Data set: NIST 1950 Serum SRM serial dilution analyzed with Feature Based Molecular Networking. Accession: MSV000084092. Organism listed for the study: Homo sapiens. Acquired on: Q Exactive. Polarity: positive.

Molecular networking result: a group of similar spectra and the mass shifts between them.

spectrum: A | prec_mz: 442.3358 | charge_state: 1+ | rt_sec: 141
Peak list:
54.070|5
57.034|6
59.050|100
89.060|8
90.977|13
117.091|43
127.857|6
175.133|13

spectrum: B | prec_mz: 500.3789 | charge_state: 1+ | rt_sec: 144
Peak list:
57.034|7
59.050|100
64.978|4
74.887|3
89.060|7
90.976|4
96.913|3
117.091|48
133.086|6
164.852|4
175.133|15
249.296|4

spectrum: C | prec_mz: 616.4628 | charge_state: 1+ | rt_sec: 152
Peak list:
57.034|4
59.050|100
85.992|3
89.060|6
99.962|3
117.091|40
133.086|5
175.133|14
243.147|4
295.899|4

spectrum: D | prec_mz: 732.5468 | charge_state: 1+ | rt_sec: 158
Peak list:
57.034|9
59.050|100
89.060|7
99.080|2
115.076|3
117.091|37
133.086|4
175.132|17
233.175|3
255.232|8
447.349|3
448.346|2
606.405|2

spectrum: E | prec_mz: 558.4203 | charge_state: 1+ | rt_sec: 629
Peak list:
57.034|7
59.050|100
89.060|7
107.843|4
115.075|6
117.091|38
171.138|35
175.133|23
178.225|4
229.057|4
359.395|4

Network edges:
B = A +C3H6O (58.043)
C = B +C6H12O2 (116.084)
D = B +C12H24O4 (232.168)
D = E +C9H18O3 (174.127)

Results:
A: Main product ions: 175.133 C9H19O3+, 117.091 C6H13O2+, 89.060 C4H9O2+, 59.050 C3H7O+, 57.034 C3H5O+. PPG (7), CC(O)COC(C)COC(C)COC(C)COC(C)COC(C)COC(C)CO or a close isomer (C21H44O8, [M+NH4]+). Likely class: Organooxygen compounds. Estimated probability 0.91.
B: PPG (8), CC(O)COC(C)COC(C)COC(C)COC(C)COC(C)COC(C)COC(C)CO or a close isomer (C24H50O9, [M+NH4]+).
C: PPG (10), CC(O)COC(C)COC(C)COC(C)COC(C)COC(C)COC(C)COC(C)COC(C)COC(C)CO or a close isomer (C30H62O11, [M+NH4]+). Estimated probability 0.97.
D: [M+NH4]+ of C36H74O13: PPG (12), CC(O)COC(C)COC(C)COC(C)COC(C)COC(C)COC(C)COC(C)COC(C)COC(C)COC(C)COC(C)CO. Likely class: Organooxygen compounds.
E: PPG (9), CC(O)COC(C)COC(C)COC(C)COC(C)COC(C)COC(C)COC(C)COC(C)CO or a close isomer (C27H56O10, [M+NH4]+).
